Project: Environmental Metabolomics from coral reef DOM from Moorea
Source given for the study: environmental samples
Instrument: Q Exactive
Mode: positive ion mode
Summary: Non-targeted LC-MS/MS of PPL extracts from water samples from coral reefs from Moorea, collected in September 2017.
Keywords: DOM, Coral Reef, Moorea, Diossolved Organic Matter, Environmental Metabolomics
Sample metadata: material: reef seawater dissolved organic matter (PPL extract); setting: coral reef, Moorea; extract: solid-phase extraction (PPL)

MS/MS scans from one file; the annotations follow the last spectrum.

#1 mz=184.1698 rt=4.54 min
strong (>30%): 184.170 [precursor]
medium (5-30%): 81.070 [C6H9+] 83.086 [C6H11+] 95.086 [C7H11+] 97.101 [C7H13+] 137.133 [C10H17+] 155.143 [C10H19O+] 166.159 [C11H20N+]
weak (<5%): 82.065 [C5H8N+] 93.070 [C7H9+] 96.081 [C6H10N+] 110.060 110.097 [C7H12N+] 124.076 132.062 142.050 156.102 166.123
#2 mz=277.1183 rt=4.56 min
strong (>30%): 160.076 [C10H10NO+] 203.082 [C11H11N2O2+]
medium (5-30%): 132.081 [C9H10N+] 159.092 [C10H11N2+] 175.087 [C10H11N2O+] 177.103 [C10H13N2O+] 227.082 [C13H11N2O2+] 245.093 [C13H13N2O3+] 259.108 [C14H15N2O3+] 259.143 277.118 [precursor]
weak (<5%): 86.097 105.070 120.081 132.044 136.112 [C9H14N+] 143.086 217.098
#3 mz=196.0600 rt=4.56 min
strong (>30%): 140.034 [C6H6NO3+] 182.045 [C8H8NO4+] 196.060 [precursor]
weak (<5%): 92.050 122.024 154.050
#4 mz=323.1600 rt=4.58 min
strong (>30%): 120.081 [C8H10N+] 180.102 [C10H14NO2+]
medium (5-30%): 84.045 121.065 [C8H9O+] 144.066 [C6H10NO3+] 163.075 [C10H11O2+] 246.113 306.133 323.159 [precursor]
weak (<5%): 103.054 [C8H7+] 116.071 [C5H10NO2+] 131.049 [C9H7O+] 186.091 291.137 305.145
#5 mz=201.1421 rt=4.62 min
strong (>30%): 119.064 [C4H11N2S+] 201.142 [precursor]
medium (5-30%): 83.086 [C6H11+] 156.084 [C8H14NS+]
weak (<5%): 81.070 95.085 109.029 123.080
#6 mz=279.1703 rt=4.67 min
strong (>30%): 120.081 [C8H10N+] 180.102 [C10H14NO2+]
medium (5-30%): 132.102 [C6H14NO2+] 137.060 [C8H9O2+] 138.063 279.170 [precursor]
weak (<5%): 86.097 101.060 109.065 121.065 131.049 149.024 [C8H5O3+] 163.075 [C10H11O2+] 170.089 191.070 202.115 219.151 262.117
#7 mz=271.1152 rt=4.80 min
strong (>30%): 123.081 [C8H11O+] 165.091 [C10H13O2+] 235.133 271.115 [precursor]
medium (5-30%): 81.070 [C6H9+] 105.070 [C8H9+] 109.065 [C7H9O+] 113.060 [C6H9O2+] 119.086 [C9H11+] 121.065 [C8H9O+] 137.096 [C9H13O+] 147.081 [C10H11O+] 151.075 [C9H11O2+] 179.070 [C10H11O3+] 189.128 193.085 221.081 253.144
#8 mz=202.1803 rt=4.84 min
strong (>30%): 184.170 [C11H22NO+] 202.180 [precursor]
medium (5-30%): 81.070 [C6H9+] 83.086 [C6H11+] 93.070 [C7H9+] 97.065 [C6H9O+] 97.101 [C7H13+] 99.081 [C6H11O+] 100.076 [C5H10NO+] 107.086 [C8H11+] 141.128 [C9H17O+] 149.096 149.133 [C11H17+] 156.175 [C10H22N+] 166.159 [C11H20N+] 167.107 167.143 [C11H19O+] 170.043

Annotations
1 (184.1698): Ion formula C11H22NO+; adduct and structure open.
2 (277.1183): Likely formula C14H16N2O4 ([M+H]+, ion C14H17N2O4+). Class: Indoles and derivatives.
Possible structures for C14H16N2O4 [M+H]+ (probability): COC(=O)CC(=O)NCCc1c[nH]c2ccc(O)cc12 (in silico), p=15%; Bufobutanoic Acid, O=C(O)CCC(=O)NCCc1c[nH]c2ccc(O)cc12, p=4%; none of these, p=81%
3 (196.0600): Likely formula C9H9NO4 ([M+H]+, ion C9H10NO4+). Class: Pyridines and derivatives.
Possible structures for C9H9NO4 [M+H]+ (probability): COC(=O)c1cccc(C(=O)OC)n1, p=37%; none of these, p=63%
4 (323.1600): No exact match. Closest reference: 3-amino-4-((1-methoxy-1-oxo-3-phenylpropan-2-yl)amino)-2-oxobutanoic acid pentanoyl chloride, CCCCC(=O)NC(CNC(Cc1ccccc1)C(=O)OC)C(=O)C(=O)O ([M+H]+ 379.1864), shifted by -56.0262 (-C3H4O). Likely C16H22N2O5, observed as [M+H]+. The formula is firmer than the structure.
5 (201.1421): Likely formula C10H20N2S ([M+H]+, ion C10H21N2S+).
Possible structures for C10H20N2S [M+H]+ (probability): 1-cyclohexyl-1,3,3-trimethylthiourea, CN(C)C(=S)N(C)C1CCCCC1, p=39%; none of these, p=61%
6 (279.1703): Likely formula C15H22N2O3 ([M+H]+, ion C15H23N2O3+). Class: Carboxylic acids and derivatives.
7 (271.1152): Likely formula C11H20O6 ([M+Na]+, ion C11H20NaO6+). Another ion of the same compound would help confirm this.
8 (202.1803): Likely formula C11H23NO2 ([M+H]+, ion C11H24NO2+).
